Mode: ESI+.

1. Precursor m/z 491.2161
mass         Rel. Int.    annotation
229.154      100.0        C11H21N2O3+
182.044      40.4         C8H8NO4+
70.065       36.6         C4H8N+
263.070      14.4
491.216      13.0         C20H35N4O8S+ (precursor)
171.076      12.4         C7H11N2O3+
230.158      11.9
263.138      10.2         C14H19N2O3+
101.023      6.8          C4H5O3+
131.081      5.0
ID: C20H35N4O8S+; most likely C20H34N4O8S as [M+H]+. No structure assigned. Likely class: Polypeptides. (p = 0.96). Observed at 1.2 min.

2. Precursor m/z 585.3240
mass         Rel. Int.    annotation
344.181      100.0        C15H26N3O6+
199.107      39.7         C9H15N2O3+
86.096       35.5         C5H12N+
227.103      28.5
70.065       28.1         C4H8N+
585.323      27.4         C26H45N6O9+ (precursor)
131.118      24.4         C6H15N2O+
229.118      23.1         C10H17N2O4+
345.185      15.8
242.150      8.9          C11H20N3O3+
ID: C26H45N6O9+; most likely C26H44N6O9 as [M+H]+. No structure assigned. Likely class: Carboxylic acids and derivatives. (p = 0.95). Observed at 3.8 min.
Ranked candidates for C26H44N6O9 [M+H]+: CC(C)CC(N)C(=O)NC(CCC(N)=O)C(=O)N1CCCC1C(=O)NC(CCC(=O)O)C(=O)NC(C(=O)O)C(C)C (in silico), p=11%; CCC(C)C(N)C(=O)NC(CCC(N)=O)C(=O)N1CCCC1C(=O)NC(CCC(=O)O)C(=O)NC(C(=O)O)C(C)C (in silico), p=7%; not listed, p=82%

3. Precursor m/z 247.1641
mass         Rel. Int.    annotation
131.081      100.0
86.060       51.8         C4H8NO+
247.165      45.4         C11H23N2O4+ (precursor)
116.070      44.1         C5H10NO2+
114.055      43.8         C5H8NO2+
149.092      42.9         C5H13N2O3+ loss of C6H10O
70.065       35.3         C4H8N+
85.076       14.8         C4H9N2+
99.080       10.5         C6H11O+
132.065      8.6          C5H10NO3+
ID: C11H23N2O4+; most likely C11H22N2O4 as [M+H]+. No structure assigned. Likely class: Carboxylic acids and derivatives. (p = 1.00). Observed at 2.8 min.
Ranked candidates for C11H22N2O4 [M+H]+: 2-amino-5-[hexanoyl(hydroxy)amino]pentanoic acid, CCCCCC(=O)N(O)CCCC(N)C(=O)O, p=19%; not listed, p=81%

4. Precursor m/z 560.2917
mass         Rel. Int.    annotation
217.118      100.0        C9H17N2O4+
203.102      30.9         C8H15N2O4+
70.065       18.5         C4H8N+
231.097      17.8         C9H15N2O5+
560.291      14.4         C24H42N5O10+ (precursor)
86.096       9.6          C5H12N+
218.122      9.0
344.182      8.4          C15H26N3O6+
330.203      5.5          C15H28N3O5+
360.194      3.3
ID: C24H42N5O10+; most likely C24H41N5O10 as [M+H]+. No structure assigned. Likely class: Polypeptides. (p = 0.97). Observed at 2.1 min.
Ranked candidates for C24H41N5O10 [M+H]+: CCC(C)C(NC(=O)C(CCC(=O)O)NC(=O)C(N)C(C)O)C(=O)N1CCCC1C(=O)NC(C(=O)O)C(C)O (in silico), p=12%; CC(C)CC(NC(=O)C(CCC(=O)O)NC(=O)C(N)C(C)O)C(=O)N1CCCC1C(=O)NC(C(=O)O)C(C)O (in silico), p=7%; not listed, p=81%

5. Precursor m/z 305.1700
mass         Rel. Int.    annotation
131.081      100.0
114.055      77.4         C5H8NO2+
173.092      64.2         C7H13N2O3+
305.171      41.3         C13H25N2O6+ (precursor)
86.060       34.0         C4H8NO+
191.102      33.5         C7H15N2O4+
116.071      19.3         C5H10NO2+
70.066       16.1         C4H8N+
287.160      15.5         C13H23N2O5+ loss of H2O
245.149      12.8         C11H21N2O4+ loss of C2H4O2
ID: C13H25N2O6+; most likely C13H24N2O6 as [M+H]+. No structure assigned. Likely class: Carboxylic acids and derivatives. (p = 0.98). Observed at 3.4 min.

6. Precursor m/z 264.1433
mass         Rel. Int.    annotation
150.075      100.0        C5H12NO4+
264.143      25.8         C11H22NO6+ (precursor)
246.133      25.0         C11H20NO5+ loss of H2O
104.071      18.2         C4H10NO2+
86.060       14.8         C4H8NO+
71.049       13.9         C4H7O+
116.070      9.1          C5H10NO2+
132.065      8.6          C5H10NO3+
69.070       8.5          C5H9+
120.080      8.3          C8H10N+
ID: C11H22NO6+; most likely C11H21NO6 as [M+H]+. No structure assigned. Likely class: Carboxylic acids and derivatives. (p = 0.98). Observed at 2.9 min.

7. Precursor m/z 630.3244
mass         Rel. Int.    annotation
244.129      100.0        C10H18N3O4+
630.323      67.2         C30H44N7O8+ (precursor)
147.076      38.6         C5H11N2O3+
129.102      15.3         C6H13N2O+
70.065       15.2         C4H8N+
245.132      12.5
240.134      10.3         C11H18N3O3+
227.102      8.7          C10H15N2O4+
525.266      7.8          C23H37N6O8+
130.049      7.6          C5H8NO3+
ID: C30H44N7O8+; most likely C30H43N7O8 as [M+H]+. No structure assigned. Likely class: Polypeptides. (p = 0.97). Observed at 3.7 min.
Ranked candidates for C30H43N7O8 [M+H]+: NCCCCC(NC(=O)C1CCC(=O)N1)C(=O)NC(Cc1ccccc1)C(=O)N1CCCC1C(=O)NC(CCC(N)=O)C(=O)O (in silico), p=23%; not listed, p=77%

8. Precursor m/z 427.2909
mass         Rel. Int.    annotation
215.139      100.0        C10H19N2O3+
70.065       24.4         C4H8N+
216.142      11.1
86.097       10.9         C5H12N+
72.081       8.1          C4H10N+
185.164      5.2          C10H21N2O+
213.159      4.0
120.080      3.3
427.291      3.2          C21H39N4O5+ (precursor)
169.134      2.0
ID: C21H39N4O5+; most likely C21H38N4O5 as [M+H]+. No structure assigned. Likely class: Polypeptides. (p = 0.99). Observed at 4.3 min.
Ranked candidates for C21H38N4O5 [M+H]+: CC(C)CC(NC(=O)C(N)C(C)C)C(=O)N1CCCC1C(=O)NC(C(=O)O)C(C)C, p=15%; CCC(C)C(NC(=O)C(N)C(C)C)C(=O)N1CCCC1C(=O)NC(C(=O)O)C(C)C (in silico), p=7%; not listed, p=78%

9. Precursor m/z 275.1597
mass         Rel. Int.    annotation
131.081      100.0
114.055      85.4         C5H8NO2+
177.087      68.7         C6H13N2O4+ loss of C6H10O
86.060       50.8         C4H8NO+
159.076      45.2         C6H11N2O3+
273.181      33.8
116.070      33.4         C5H10NO2+
70.065       25.0         C4H8N+
275.161      15.3         C12H23N2O5+ (precursor)
68.050       12.3         C4H6N+
ID: C12H23N2O5+; most likely C12H22N2O5 as [M+H]+. No structure assigned. Likely class: Carboxylic acids and derivatives. (p = 0.96). Observed at 4.3 min.

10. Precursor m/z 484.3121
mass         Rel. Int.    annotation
215.139      100.0        C10H19N2O3+
484.312      83.1         C23H42N5O6+ (precursor)
272.160      77.6         C12H22N3O4+
127.087      63.4         C6H11N2O+
70.065       50.8         C4H8N+
155.081      47.6         C7H11N2O2+
86.097       33.3         C5H12N+
72.081       23.1         C4H10N+
185.165      17.2         C10H21N2O+
216.142      10.9
ID: C23H42N5O6+; most likely C23H41N5O6 as [M+H]+. No structure assigned. Likely class: Polypeptides. (p = 1.00). Observed at 4.3 min.
Ranked candidates for C23H41N5O6 [M+H]+: CC(C)CC(NC(=O)C(N)C(C)C)C(=O)NCC(=O)N1CCCC1C(=O)NC(C(=O)O)C(C)C, p=47%; CCC(C)C(NC(=O)C(N)C(C)C)C(=O)NCC(=O)N1CCCC1C(=O)NC(C(=O)O)C(C)C (in silico), p=4%; CCC(C)C(N)C(=O)NC(C(=O)NCC(=O)N1CCCC1C(=O)NC(C(=O)O)C(C)C)C(C)C (in silico), p=4%; not listed, p=45%

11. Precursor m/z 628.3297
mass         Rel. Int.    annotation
415.218      100.0        C18H31N4O7+
628.330      66.0         C27H46N7O10+ (precursor)
155.081      58.5         C7H11N2O2+
284.124      50.6
70.065       44.1         C4H8N+
186.124      37.2         C8H16N3O2+
187.071      21.8         C7H11N2O4+
243.134      20.6
416.222      18.7
127.086      17.8         C6H11N2O+
ID: C27H46N7O10+; most likely C27H45N7O10 as [M+H]+. No structure assigned. Likely class: Carboxylic acids and derivatives. (p = 0.92). Observed at 4.1 min.

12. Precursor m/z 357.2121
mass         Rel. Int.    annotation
129.102      100.0        C6H13N2O+
148.060      96.4         C5H10NO4+
86.096       78.4         C5H12N+
84.044       66.7         C4H6NO+
70.065       53.6         C4H8N+
84.081       52.9         C5H10N+
131.081      42.9
226.118      39.6         C10H16N3O3+
72.081       34.8         C4H10N+
115.086      34.5         C5H11N2O+
ID: C16H29N4O5+; most likely C16H28N4O5 as [M+H]+. No structure assigned. (p = 0.94). Observed at 1.6 min.

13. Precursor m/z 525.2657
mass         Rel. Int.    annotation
244.129      100.0        C10H18N3O4+
147.076      28.6         C5H11N2O3+
70.065       25.5         C4H8N+
525.267      18.2         C23H37N6O8+ (precursor)
245.132      10.8
86.097       10.4         C5H12N+
227.103      8.9
130.049      7.8          C5H8NO3+
291.193      4.5          C14H23N6O+
226.119      4.0
ID: C23H37N6O8+; most likely C23H36N6O8 as [M+H]+. No structure assigned. Likely class: Polypeptides. (p = 0.92). Observed at 3.8 min.
Ranked candidates for C23H36N6O8 [M+H]+: CC(C)CC(NC(=O)CNC(=O)C1CCC(=O)N1)C(=O)N1CCCC1C(=O)NC(CCC(N)=O)C(=O)O (in silico), p=9%; CCC(C)C(NC(=O)CNC(=O)C1CCC(=O)N1)C(=O)N1CCCC1C(=O)NC(CCC(N)=O)C(=O)O (in silico), p=4%; not listed, p=87%

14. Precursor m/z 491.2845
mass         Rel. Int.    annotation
229.154      100.0        C11H21N2O3+
263.139      68.6         C14H19N2O3+
70.065       64.6         C4H8N+
136.076      34.8         C8H10NO+
230.158      12.4
72.081       12.0         C4H10N+
264.142      11.0
279.134      7.7          C14H19N2O4+
235.145      5.0          C13H19N2O2+
201.123      4.8          C9H17N2O3+
ID: C25H39N4O6+; most likely C25H38N4O6 as [M+H]+. No structure assigned. Likely class: Carboxylic acids and derivatives. (p = 0.96). Observed at 4.3 min.
Ranked candidates for C25H38N4O6 [M+H]+: tyrosyl-l-valyl-l-prolyl-l-leucine, CC(C)CC(NC(=O)C1CCCN1C(=O)C(NC(=O)C(N)Cc1ccc(O)cc1)C(C)C)C(=O)O, p=30%; CCC(C)C(NC(=O)C1CCCN1C(=O)C(NC(=O)C(N)Cc1ccc(O)cc1)C(C)C)C(=O)O (in silico), p=5%; not listed, p=65%

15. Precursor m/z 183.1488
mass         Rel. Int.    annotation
183.149      100.0        C10H19N2O+ (precursor)
123.091      27.3         C7H11N2+ loss of C3H8O
95.060       18.0         C5H7N2+ loss of C5H12O
166.146      12.8
109.076      12.6         C6H9N2+ loss of C4H10O
151.123      12.0         C9H15N2+ loss of CH4O
96.068       11.8
69.045       10.0         C3H5N2+
111.091      9.8          C6H11N2+ loss of C4H8O
115.054      8.2
ID: Ion formula C10H19N2O+; adduct and structure open. (p = 0.99). Observed at 3.8 min.

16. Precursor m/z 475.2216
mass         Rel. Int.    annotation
229.154      100.0        C11H21N2O3+
70.065       32.4         C4H8N+
171.076      14.2         C7H11N2O3+
230.157      10.9
219.080      7.7
104.053      4.2          C4H10NS+
475.222      3.4          C20H35N4O7S+ (precursor)
247.074      3.0
86.096       2.6
153.066      2.4
ID: Ion formula C20H35N4O7S+; adduct and structure open. (p = 1.00). Observed at 4.4 min.

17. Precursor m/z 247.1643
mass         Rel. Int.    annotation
131.081      100.0
86.060       50.3         C4H8NO+
116.070      46.4         C5H10NO2+
114.055      46.2         C5H8NO2+
247.165      42.4         C11H23N2O4+ (precursor)
149.092      37.4         C5H13N2O3+ loss of C6H10O
70.065       33.4         C4H8N+
85.076       14.1         C4H9N2+
99.080       9.1          C6H11O+
132.065      8.4          C5H10NO3+
ID: C11H23N2O4+; most likely C11H22N2O4 as [M+H]+. No structure assigned. Likely class: Carboxylic acids and derivatives. (p = 1.00). Observed at 1.6 min.
Ranked candidates for C11H22N2O4 [M+H]+: 2-amino-5-[hexanoyl(hydroxy)amino]pentanoic acid, CCCCCC(=O)N(O)CCCC(N)C(=O)O, p=19%; not listed, p=81%

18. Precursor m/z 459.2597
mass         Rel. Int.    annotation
70.065       100.0        C4H8N+
263.139      79.6         C14H19N2O3+
459.260      75.9         C24H35N4O5+ (precursor)
197.128      61.6         C10H17N2O2+
360.192      58.2         C19H26N3O4+ loss of C5H9NO
169.134      28.7         C9H17N2O+
131.081      24.6
72.081       24.4         C4H10N+
229.154      22.0         C11H21N2O3+
110.071      18.5         C5H8N3+
ID: C24H35N4O5+; most likely C24H34N4O5 as [M+H]+. No structure assigned. Likely class: Polypeptides. (p = 0.95). Observed at 4.4 min.
Ranked candidates for C24H34N4O5 [M+H]+: CC(C)C(N)C(=O)N1CCCC1C(=O)N1CCCC1C(=O)NC(Cc1ccccc1)C(=O)O (in silico), p=22%; not listed, p=78%

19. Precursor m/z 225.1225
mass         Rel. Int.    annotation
225.123      100.0        C11H17N2O3+ (precursor)
193.097      61.6         C10H13N2O2+ loss of CH4O
194.100      6.2
147.091      5.0          C9H11N2+ loss of C2H6O3
137.071      4.5          C7H9N2O+ loss of C4H8O2
163.124      2.6          C10H15N2+ loss of CH2O3
179.119      2.6          C10H15N2O+ loss of CH2O2
207.113      2.2
94.065       1.8
208.120      1.8
ID: C11H17N2O3+; most likely C11H16N2O3 as [M+H]+. No structure assigned. (p = 0.93). Observed at 1.6 min.

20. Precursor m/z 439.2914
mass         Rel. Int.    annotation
229.154      100.0        C11H21N2O3+
70.065       80.4         C4H8N+
439.292      65.1         C22H39N4O5+ (precursor)
211.144      54.0         C11H19N2O2+
326.208      48.4         C16H28N3O4+
86.096       30.5         C5H12N+
183.149      26.9         C10H19N2O+
369.206      21.6
98.059       15.9         C5H8NO+
86.060       13.9         C4H8NO+
ID: C22H39N4O5+; most likely C22H38N4O5 as [M+H]+. No structure assigned. Likely class: Polypeptides. (p = 0.97). Observed at 4.2 min.
Ranked candidates for C22H38N4O5 [M+H]+: CC(C)CC(N)C(=O)N1CCCC1C(=O)N1CCCC1C(=O)NC(CC(C)C)C(=O)O, p=4%; CCC(C)C(NC(=O)C1CCCN1C(=O)C1CCCN1C(=O)C(N)CC(C)C)C(=O)O (in silico), p=4%; CCC(C)C(N)C(=O)N1CCCC1C(=O)N1CCCC1C(=O)NC(C(=O)O)C(C)CC (in silico), p=3%; CCC(C)C(N)C(=O)N1CCCC1C(=O)N1CCCC1C(=O)NC(CC(C)C)C(=O)O (in silico), p=3%; not listed, p=86%

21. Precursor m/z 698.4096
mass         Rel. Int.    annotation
698.406      100.0        C32H56N7O10+ (precursor)
217.118      82.6         C9H17N2O4+
211.144      71.0         C11H19N2O2+
183.149      67.3         C10H19N2O+
312.192      62.3
318.166      33.4
482.297      31.0
70.065       29.2         C4H8N+
528.302      22.4
268.165      21.6         C13H22N3O3+
ID: C32H56N7O10+; most likely C32H55N7O10 as [M+H]+. No structure assigned. Likely class: Polypeptides. (p = 0.97). Observed at 4.0 min.

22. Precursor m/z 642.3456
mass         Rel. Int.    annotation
226.118      100.0        C10H16N3O3+
642.345      95.7         C28H48N7O10+ (precursor)
472.240      68.5         C20H34N5O8+
70.065       52.0         C4H8N+
198.123      38.1         C9H16N3O2+
115.087      34.6         C5H11N2O+
355.161      22.7
357.176      17.4
473.244      15.3
118.087      15.2         C5H12NO2+
ID: C28H48N7O10+; most likely C28H47N7O10 as [M+H]+. No structure assigned. (p = 0.97). Observed at 4.3 min.

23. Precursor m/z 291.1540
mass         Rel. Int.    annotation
131.081      100.0
114.055      87.1         C5H8NO2+
86.060       78.0         C4H8NO+
177.087      62.1         C6H13N2O4+
70.065       41.2         C4H8N+
116.070      38.9         C5H10NO2+
291.154      27.8         C12H23N2O6+ (precursor)
159.076      23.5         C6H11N2O3+
110.071      16.5
113.071      16.4         C5H9N2O+
ID: C12H23N2O6+; most likely C12H22N2O6 as [M+H]+. No structure assigned. Likely class: Carboxylic acids and derivatives. (p = 0.96). Observed at 2.2 min.

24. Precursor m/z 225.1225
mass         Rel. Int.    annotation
225.123      100.0        C11H17N2O3+ (precursor)
193.097      61.8         C10H13N2O2+ loss of CH4O
194.101      9.6
223.144      6.4
86.096       6.3          C5H12N+
197.128      4.9          C10H17N2O2+ loss of CO
84.044       4.8          C4H6NO+
147.091      4.5          C9H11N2+ loss of C2H6O3
179.117      4.3          C10H15N2O+ loss of CH2O2
70.064       4.2          C4H8N+
ID: Best ion formula, uncertain: C11H17N2O3+. (p = 0.51). Observed at 1.3 min.

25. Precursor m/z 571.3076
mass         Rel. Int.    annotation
230.113      100.0        C9H16N3O4+
215.139      29.4         C10H19N2O3+
70.065       21.1         C4H8N+
571.308      17.1         C25H43N6O9+ (precursor)
231.116      10.6
213.087      8.4
243.133      6.5          C11H19N2O4+
133.060      6.3          C4H9N2O3+
197.127      6.1
86.096       6.0          C5H12N+
ID: C25H43N6O9+; most likely C25H42N6O9 as [M+H]+. No structure assigned. Likely class: Polypeptides. (p = 0.98). Observed at 1.7 min.
Ranked candidates for C25H42N6O9 [M+H]+: CCC(C)C(NC(=O)C(N)CCC(=O)O)C(=O)NC(C(=O)N1CCCC1C(=O)NC(CC(N)=O)C(=O)O)C(C)C, p=44%; CCC(C)C(NC(=O)CCC(N)C(=O)O)C(=O)NC(C(=O)N1CCCC1C(=O)NC(CC(N)=O)C(=O)O)C(C)C (in silico), p=3%; not listed, p=53%

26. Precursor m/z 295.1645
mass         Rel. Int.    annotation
136.075      100.0        C8H10NO+
295.165      13.3         C15H23N2O4+ (precursor)
91.054       13.3         C7H7+
119.049      11.1         C8H7O+
137.078      8.3
86.096       3.3
249.160      2.3
121.066      1.8
116.070      1.8
70.065       1.5
ID: [M+H]+ of C15H22N2O4: H-Tyr-Leu-OH, CC(C)CC(NC(=O)C(N)Cc1ccc(O)cc1)C(=O)O, or an isomer much like it. Likely class: Carboxylic acids and derivatives. (p = 0.95). Observed at 1.4 min.
Ranked candidates for C15H22N2O4 [M+H]+: H-Tyr-Leu-OH, CC(C)CC(NC(=O)C(N)Cc1ccc(O)cc1)C(=O)O, p=27%; H-Tyr-Ile-OH, CCC(C)C(NC(=O)C(N)Cc1ccc(O)cc1)C(=O)O, p=9%; not listed, p=64%

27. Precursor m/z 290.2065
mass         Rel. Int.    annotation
131.081      100.0
86.060       74.2         C4H8NO+
114.054      66.7         C5H8NO2+
116.070      59.9         C5H10NO2+
177.087      55.5         C6H13N2O4+
290.207      49.9         C13H28N3O4+ (precursor)
110.071      42.6         C5H8N3+
70.065       40.5         C4H8N+
159.076      21.5         C6H11N2O3+
113.071      18.6         C5H9N2O+
ID: C13H28N3O4+; most likely C13H27N3O4 as [M+H]+. No structure assigned. Likely class: Carboxylic acids and derivatives. (p = 0.75). Observed at 2.1 min.

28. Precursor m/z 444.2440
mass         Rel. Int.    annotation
244.129      100.0        C10H18N3O4+
70.065       23.3         C4H8N+
147.076      17.0         C5H11N2O3+
173.128      11.2         C8H17N2O2+
86.096       10.7         C5H12N+
245.131      10.0
130.050      6.8          C5H8NO3+
444.243      6.6          C19H34N5O7+ (precursor)
230.113      6.1          C9H16N3O4+
231.097      5.8          C9H15N2O5+
ID: C19H34N5O7+; most likely C19H33N5O7 as [M+H]+. No structure assigned. (p = 0.96). Observed at 1.1 min.
Ranked candidates for C19H33N5O7 [M+H]+: CCC(C)C(NC(=O)C(N)CO)C(=O)N1CCCC1C(=O)NC(CCC(N)=O)C(=O)O (in silico), p=13%; CC(C)CC(NC(=O)C(N)CO)C(=O)N1CCCC1C(=O)NC(CCC(N)=O)C(=O)O (in silico), p=6%; not listed, p=81%

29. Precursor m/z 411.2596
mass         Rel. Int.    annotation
215.139      100.0        C10H19N2O3+
153.102      57.9         C8H13N2O+
411.259      48.4         C20H35N4O5+ (precursor)
70.065       39.2         C4H8N+
298.176      26.9         C14H24N3O4+
169.133      24.9         C9H17N2O+
197.128      22.9         C10H17N2O2+
112.112      12.5         C7H14N+
98.096       11.6         C6H12N+
216.142      10.3
ID: C20H35N4O5+; most likely C20H34N4O5 as [M+H]+. No structure assigned. Likely class: Polypeptides. (p = 0.97). Observed at 3.8 min.

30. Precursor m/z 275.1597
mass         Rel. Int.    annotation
131.081      100.0
114.055      96.1         C5H8NO2+
86.060       75.7         C4H8NO+
177.087      68.4         C6H13N2O4+ loss of C6H10O
159.076      52.1         C6H11N2O3+
116.070      38.8         C5H10NO2+
70.065       35.1         C4H8N+
273.180      34.7
275.160      18.6         C12H23N2O5+ (precursor)
68.050       14.4         C4H6N+
ID: C12H23N2O5+; most likely C12H22N2O5 as [M+H]+. No structure assigned. Likely class: Carboxylic acids and derivatives. (p = 0.96). Observed at 3.9 min.

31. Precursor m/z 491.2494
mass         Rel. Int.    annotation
263.139      100.0        C14H19N2O3+
70.065       35.7         C4H8N+
229.154      23.6         C11H21N2O3+
264.142      14.7
72.081       9.5          C4H10N+
136.076      6.2          C8H10NO+
229.118      5.5          C10H17N2O4+
201.123      4.9          C9H17N2O3+
102.055      4.2          C4H8NO2+
491.250      4.1          C24H35N4O7+ (precursor)
ID: C24H35N4O7+; most likely C24H34N4O7 as [M+H]+. No structure assigned. Likely class: Carboxylic acids and derivatives. (p = 0.98). Observed at 4.4 min.
Ranked candidates for C24H34N4O7 [M+H]+: CC(C)C(N)C(=O)NC(CCC(=O)O)C(=O)N1CCCC1C(=O)NC(Cc1ccccc1)C(=O)O (in silico), p=21%; not listed, p=79%

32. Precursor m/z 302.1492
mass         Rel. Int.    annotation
159.091      100.0        C10H11N2+
285.123      52.8         C16H17N2O3+ loss of NH3
132.081      36.7         C9H10N+
302.150      19.9         C16H20N3O3+ (precursor)
170.060      16.2         C11H8NO+
130.065      16.2         C9H8N+
116.070      14.9         C5H10NO2+
114.055      13.6         C5H8NO2+
70.065       10.9         C4H8N+
286.127      10.2
ID: [M+H]+ of C16H19N3O3: trp-pro, NC(Cc1c[nH]c2ccccc12)C(=O)N1CCCC1C(=O)O, or an isomer much like it. Likely class: Carboxylic acids and derivatives. (p = 0.92). Observed at 3.7 min.
Ranked candidates for C16H19N3O3 [M+H]+: trp-pro, NC(Cc1c[nH]c2ccccc12)C(=O)N1CCCC1C(=O)O, p=92%; not listed, p=8%

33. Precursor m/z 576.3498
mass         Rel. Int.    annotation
576.350      100.0        C28H46N7O6+ (precursor)
223.155      72.9
110.071      65.5         C5H8N3+
183.149      57.7         C10H19N2O+
251.150      34.7
211.144      30.0         C11H19N2O2+
70.065       25.9         C4H8N+
178.134      24.2         C10H16N3+
116.071      18.7         C5H10NO2+
326.207      18.0
ID: C28H46N7O6+; most likely C28H45N7O6 as [M+H]+. No structure assigned. Likely class: Polypeptides. (p = 0.98). Observed at 4.0 min.
Ranked candidates for C28H45N7O6 [M+H]+: CC(C)CC(NC(=O)C1CCCN1C(=O)C(CC(C)C)NC(=O)C(N)Cc1cnc[nH]1)C(=O)N1CCCC1C(=O)O, p=30%; CC(C)CC(N)C(=O)NC(Cc1cnc[nH]1)C(=O)N1CCCC1C(=O)NC(CC(C)C)C(=O)N1CCCC1C(=O)O (in silico), p=4%; not listed, p=66%

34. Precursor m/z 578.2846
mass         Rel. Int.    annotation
578.285      100.0        C24H44N5O9S+ (precursor)
229.154      72.1         C11H21N2O3+
350.137      64.4         C13H24N3O6S+
70.065       31.5         C4H8N+
576.297      29.4
185.092      26.2         C8H13N2O3+
376.190      23.1         C16H30N3O5S+
120.047      22.9         C4H10NOS+
148.042      20.9         C5H10NO2S+
110.071      17.7         C5H8N3+
ID: C24H44N5O9S+; most likely C24H43N5O9S as [M+H]+. No structure assigned. Likely class: Polypeptides. (p = 0.97). Observed at 1.5 min.

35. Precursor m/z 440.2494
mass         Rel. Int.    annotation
244.129      100.0        C10H18N3O4+
70.065       82.9         C4H8N+
229.155      69.6         C11H21N2O3+
211.144      34.6         C11H19N2O2+
326.207      34.5         C16H28N3O4+
440.248      31.1         C20H34N5O6+ (precursor)
147.076      29.3         C5H11N2O3+
86.096       20.9         C5H12N+
183.149      18.8         C10H19N2O+
98.060       12.8         C5H8NO+
ID: C20H34N5O6+; most likely C20H33N5O6 as [M+H]+. No structure assigned. Likely class: Polypeptides. (p = 0.97). Observed at 4.4 min.
Ranked candidates for C20H33N5O6 [M+H]+: CC(C)C(NC(=O)C1CCCN1)C(=O)N1CCCC1C(=O)NC(CCC(N)=O)C(=O)O (in silico), p=7%; CC(C)C(N)C(=O)N1CCCC1C(=O)N1CCCC1C(=O)NC(CCC(N)=O)C(=O)O (in silico), p=3%; not listed, p=90%

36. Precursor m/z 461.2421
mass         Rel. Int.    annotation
229.154      100.0        C11H21N2O3+
70.065       45.6         C4H8N+
157.097      17.5         C7H13N2O2+
197.128      16.6         C10H17N2O2+
263.139      15.5         C14H19N2O3+
459.261      15.3
110.071      14.4         C5H8N3+
360.192      11.9         C19H26N3O4+
230.158      11.8
205.100      8.0
ID: C20H37N4O6S+; most likely C20H36N4O6S as [M+H]+. No structure assigned. Likely class: Carboxylic acids and derivatives. (p = 0.96). Observed at 4.1 min.
Ranked candidates for C20H36N4O6S [M+H]+: CCC(C)C(NC(=O)C1CCCN1C(=O)C(CCSC)NC(=O)C(N)C(C)O)C(=O)O (in silico), p=11%; CSCCC(NC(=O)C(N)C(C)O)C(=O)N1CCCC1C(=O)NC(CC(C)C)C(=O)O (in silico), p=5%; not listed, p=84%

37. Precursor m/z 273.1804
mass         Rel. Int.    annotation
131.081      100.0
273.180      83.8         C13H25N2O4+ (precursor)
114.055      53.3         C5H8NO2+
86.060       52.7         C4H8NO+
116.070      51.0         C5H10NO2+
70.065       38.2         C4H8N+
255.169      17.9         C13H23N2O3+ loss of H2O
149.092      16.2         C5H13N2O3+
177.086      12.8         C6H13N2O4+ loss of C7H12
158.118      11.6         C8H16NO2+
ID: Ion formula C13H25N2O4+; adduct and structure open. Likely class: Carboxylic acids and derivatives. (p = 0.96). Observed at 4.1 min.

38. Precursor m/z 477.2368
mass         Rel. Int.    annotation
229.154      100.0        C11H21N2O3+
249.090      44.8
151.062      33.3         C6H7N4O+
70.065       32.8         C4H8N+
477.237      26.1         C20H37N4O7S+ (precursor)
157.097      25.3         C7H13N2O2+
150.055      22.5         C8H8NO2+
168.065      15.8         C8H10NO3+
214.053      14.3         C9H12NO3S+
230.158      11.6
ID: Ion formula C20H37N4O7S+; adduct and structure open. Likely class: Polypeptides. (p = 0.97). Observed at 1.2 min.

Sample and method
Source: Burkholderia cenocepacia
MS platform: impact II
Extract: C18 SPE
Strain: K56-2
Medium: M9 minimal medium
Method: positive mode, impact II
Genotype: wild type
Dataset: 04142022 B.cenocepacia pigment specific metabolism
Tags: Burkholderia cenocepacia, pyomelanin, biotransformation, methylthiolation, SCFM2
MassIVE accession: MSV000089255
